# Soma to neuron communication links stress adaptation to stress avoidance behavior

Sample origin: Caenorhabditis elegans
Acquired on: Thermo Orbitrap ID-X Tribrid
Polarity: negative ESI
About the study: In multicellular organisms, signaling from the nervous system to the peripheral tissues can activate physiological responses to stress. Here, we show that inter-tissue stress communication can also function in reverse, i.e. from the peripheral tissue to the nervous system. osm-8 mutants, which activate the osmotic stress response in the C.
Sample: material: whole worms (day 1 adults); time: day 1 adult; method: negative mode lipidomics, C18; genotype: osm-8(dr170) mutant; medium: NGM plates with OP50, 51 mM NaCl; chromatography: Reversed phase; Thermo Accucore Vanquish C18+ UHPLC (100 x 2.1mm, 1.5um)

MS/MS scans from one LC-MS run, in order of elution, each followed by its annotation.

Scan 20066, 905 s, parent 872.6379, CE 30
295.264 100 C19H35O2-
296.267 6
520.343 4
798.603 15 C45H85NO8P-
Fragments are those of a phosphatidylcholine. Mass fits PC 19:1_19:1, C46H88NO8P, as [M+CH3COO]-.

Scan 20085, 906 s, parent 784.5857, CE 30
253.219 5
281.249 100 C18H33O2-
282.252 4
295.265 45 C19H35O2-
784.589 9 precursor
Likely formula C44H84NO8P ([M-H]-, ion C44H83NO8P-). Confidence 0.97.

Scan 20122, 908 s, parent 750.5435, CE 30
259.244 9 C19H31-
303.233 100 C20H31O2-
304.236 7
446.305 6 C23H45NO5P-
464.315 16 C23H47NO6P-
750.547 9 precursor
The ion is C43H77NO7P-. Confidence 1.00.

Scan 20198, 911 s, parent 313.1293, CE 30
59.014 100 C2H3O2-
87.009 42 C3H3O3-
91.022 33
98.997 16
99.101 20
119.887 16
The ion is C15H21O7-. Another ion of the same compound would help confirm this. Confidence 0.91.

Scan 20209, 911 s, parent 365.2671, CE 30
91.003 26 C2H3O4-
265.721 27
283.265 100 C18H35O2-
365.270 42 precursor
The ion is C20H38NaO4-. Another ion of the same compound would help confirm this. Confidence 0.91.

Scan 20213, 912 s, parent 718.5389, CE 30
269.249 100 C17H33O2-
270.252 8
718.541 8 precursor
Level 3: PE 17:0_17:0 | C39H78NO8P | [M-H]-.

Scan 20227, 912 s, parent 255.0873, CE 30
87.009 100 C3H3O3-
100.016 59
164.891 63
The ion is C12H15O6-. Confidence 0.96.

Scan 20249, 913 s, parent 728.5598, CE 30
281.249 100 C18H33O2-
282.252 7
446.304 4 C23H45NO5P-
464.315 8 C23H47NO6P-
728.562 12 precursor
Likely formula C41H80NO7P ([M-H]-, ion C41H79NO7P-). Confidence 0.99.

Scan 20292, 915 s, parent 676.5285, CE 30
227.202 100 C14H27O2-
228.207 4
448.320 7 C23H47NO5P-
466.335 8
676.531 12 precursor
[M-H]- of PE O-32:0, C37H76NO7P. Confidence 0.95.

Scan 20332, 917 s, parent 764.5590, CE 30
95.086 12 C7H11-
121.030 13 C7H5O2-
257.228 29 C19H29-
301.217 100 C20H29O2-
303.233 30 C20H31O2-
305.248 31 C20H33O2-
480.344 32
Tentative composition C44H79NO7P-.

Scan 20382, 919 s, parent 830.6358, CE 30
89.024 38 C3H5O3-
101.024 52 C4H5O3-
113.024 23 C5H5O3-
119.035 37 C4H7O4-
179.056 15 C6H11O6-
266.249 9 C17H32NO-
279.233 39 C18H31O2-
366.338 10 C23H44NO2-
590.552 87 C38H72NO3-
591.555 12
608.563 45 C38H74NO4-
756.592 14
770.615 100 C44H84NO9-
771.618 20
Likely formula C44H85NO9 ([M+CH3COO]-, ion C46H88NO11-). Confidence 0.98.

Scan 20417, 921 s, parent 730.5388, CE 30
267.233 100 C17H31O2-
268.236 6
283.264 33 C18H35O2-
730.540 10 precursor
[M-H]- of PE 17:1_18:0, C40H78NO8P (rule-based lipid annotation).

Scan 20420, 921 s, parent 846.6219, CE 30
168.043 39 C4H11NO4P-
269.249 26 C17H33O2-
281.249 61 C18H33O2-
283.264 44 C18H35O2-
295.264 25 C19H35O2-
772.587 28 C43H83NO8P-
773.617 100
Level 3: PC 36:1 | C44H86NO8P | [M+CH3COO]-.

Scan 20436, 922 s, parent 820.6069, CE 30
105.927 7
255.233 84 C16H31O2-
283.264 100 C18H35O2-
746.574 42
Likely formula C42H84NO8P ([M+CH3COO]-, ion C44H87NO10P-). Confidence 0.99.

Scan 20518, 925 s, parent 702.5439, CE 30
253.217 100 C16H29O2-
254.221 5
448.320 4 C23H47NO5P-
466.330 9 C23H49NO6P-
702.545 14 precursor
The ion is C39H77NO7P-. Confidence 1.00.

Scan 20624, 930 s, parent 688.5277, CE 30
241.217 100 C15H29O2-
242.221 5
446.305 5 C23H45NO5P-
464.314 8 C23H47NO6P-
688.531 8 precursor
The ion is C38H75NO7P-. Confidence 0.99.

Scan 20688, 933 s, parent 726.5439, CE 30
279.233 100 C18H31O2-
280.236 6
446.304 4 C23H45NO5P-
464.315 9 C23H47NO6P-
726.545 10 precursor
Likely formula C41H78NO7P ([M-H]-, ion C41H77NO7P-). Confidence 1.00.

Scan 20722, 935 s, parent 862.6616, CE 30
101.024 44 C4H5O3-
113.024 19 C5H5O3-
119.035 29 C4H7O4-
143.035 6 C6H7O4-
161.045 6 C6H9O5-
179.056 16 C6H11O6-
309.316 6 C21H41O-
355.322 11 C22H43O3-
410.364 100 C25H48NO3-
411.367 9
622.579 4 C39H76NO4-
640.589 17 C39H78NO5-
802.643 63 C45H88NO10-
803.645 11
Likely formula C45H89NO10 ([M+CH3COO]-, ion C47H92NO12-). Confidence 0.96.

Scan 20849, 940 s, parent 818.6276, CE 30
168.023 9
255.816 9
267.234 18 C17H31O2-
281.249 100 C18H33O2-
282.252 10
322.652 9
412.890 10
744.592 40 C42H83NO7P-
745.610 22 C43H86O7P-
757.584 11
Likely formula C43H86NO7P ([M+CH3COO]-, ion C45H89NO9P-). Confidence 0.95.

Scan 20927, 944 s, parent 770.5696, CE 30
281.249 100 C18H33O2-
282.253 5
309.280 70 C20H37O2-
770.570 10 precursor
phosphatidylethanolamine; PE 18:1_20:1; C43H82NO8P; [M-H]-.

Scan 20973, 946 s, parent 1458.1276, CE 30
279.233 100 C18H31O2-
280.236 28
466.330 9 C23H49NO6P-
728.559 29
729.562 22
The ion is C82H159N2O14P2-. Another ion of the same compound would help confirm this. Confidence 0.98.

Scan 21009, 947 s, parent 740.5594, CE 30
281.249 100 C18H33O2-
282.251 6
295.265 4
476.315 7 C24H47NO6P-
740.565 11 precursor
Tentative composition C42H79NO7P-.

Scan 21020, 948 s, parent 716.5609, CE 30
269.248 22 C17H33O2-
281.249 100 C18H33O2-
282.252 33
283.255 15
452.315 7 C22H47NO6P-
716.563 22 precursor
Likely formula C40H80NO7P ([M-H]-, ion C40H79NO7P-). Confidence 0.98.

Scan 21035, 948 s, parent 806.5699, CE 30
122.870 5
140.012 11 C2H7NO4P-
196.039 6 C5H11NO5P-
257.228 21 C19H29-
281.250 11
301.218 100 C20H29O2-
302.222 9
325.312 68 C21H41O2-
326.317 7
522.358 12 C26H53NO7P-
799.501 4
806.577 13 precursor
Fragments are those of a phosphatidylethanolamine. Mass fits PE 20:5_21:0, C46H82NO8P, as [M-H]-.

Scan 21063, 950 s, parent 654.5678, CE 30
254.250 4 C16H32NO-
352.323 6
546.528 5
594.547 100 C37H72NO4-
595.549 12
The ion is C39H76NO6-. Confidence 0.99.

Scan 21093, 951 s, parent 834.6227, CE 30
168.043 6 C4H11NO4P-
241.217 6 C15H29O2-
269.249 82 C17H33O2-
270.253 6
283.264 92 C18H35O2-
284.269 7
305.248 100 C20H33O2-
306.253 11
311.297 5
464.317 8
508.341 4 C25H51NO7P-
752.561 18 C43H79NO7P-
760.592 41
761.591 6
[M+CH3COO]- of PC 35:0, C43H86NO8P. Confidence 0.95.

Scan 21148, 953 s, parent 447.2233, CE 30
50.048 20
59.014 100 C2H3O2-
87.009 34 C3H3O3-
99.046 31 C5H7O2-
178.150 22
186.239 21
The ion is C21H35O10-. Confidence 0.98.

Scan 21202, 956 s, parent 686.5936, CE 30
295.301 4 C20H39O-
341.305 18 C21H41O3-
384.350 10 C23H46NO3-
396.349 6 C24H46NO3-
626.573 100 C38H76NO5-
627.577 16
The ion is C40H80NO7-. Likely class: Sphingolipids. Confidence 1.00.

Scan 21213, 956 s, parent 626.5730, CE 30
241.218 6 C15H29O2-
253.217 6 C16H29O2-
270.244 3 C16H32NO2-
295.301 10 C20H39O-
302.271 3 C17H36NO3-
340.322 5 C21H42NO2-
341.306 25 C21H41O3-
342.311 3
366.338 3 C23H44NO2-
384.349 17 C23H46NO3-
385.352 2
396.348 16 C24H46NO3-
608.556 2
626.573 100 precursor
The ion is C38H76NO5-. Likely class: Sphingolipids. Confidence 1.00.

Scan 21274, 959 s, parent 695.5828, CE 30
523.509 7 C34H67O3-
635.563 21 C40H75O5-
636.567 4
653.573 100 C40H77O6-
654.578 13
695.584 82 precursor
The ion is C42H79O7-. Confidence 0.99.

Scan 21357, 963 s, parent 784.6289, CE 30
89.024 73 C3H5O3-
101.024 61 C4H5O3-
113.024 34 C5H5O3-
119.035 55 C4H7O4-
143.035 7 C6H7O4-
179.057 12 C6H11O6-
266.249 16 C17H32NO-
309.317 13 C21H41O-
355.321 9 C22H43O3-
380.353 16 C24H46NO2-
604.568 100 C39H74NO3-
605.570 10
622.578 55 C39H76NO4-
784.630 45 precursor
[M-H]- of HexCer 39:1;O3, C45H87NO9. Confidence 0.92.

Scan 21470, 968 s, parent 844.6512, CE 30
89.024 39 C3H5O3-
101.024 42 C4H5O3-
113.024 20 C5H5O3-
119.035 40 C4H7O4-
179.056 14 C6H11O6-
266.249 9 C17H32NO-
309.317 7 C21H41O-
355.322 7 C22H43O3-
380.353 12 C24H46NO2-
604.568 86 C39H74NO3-
605.571 11
622.578 44 C39H76NO4-
784.631 100 C45H86NO9-
785.635 15
Likely formula C45H87NO9 ([M+CH3COO]-, ion C47H90NO11-). Confidence 0.99.

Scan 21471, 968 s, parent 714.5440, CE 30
267.233 100 C17H31O2-
268.236 6
446.304 4 C23H45NO5P-
464.315 9 C23H47NO6P-
714.545 10 precursor
Likely formula C40H78NO7P ([M-H]-, ion C40H77NO7P-). Likely class: Glycerophospholipids. Confidence 0.99.
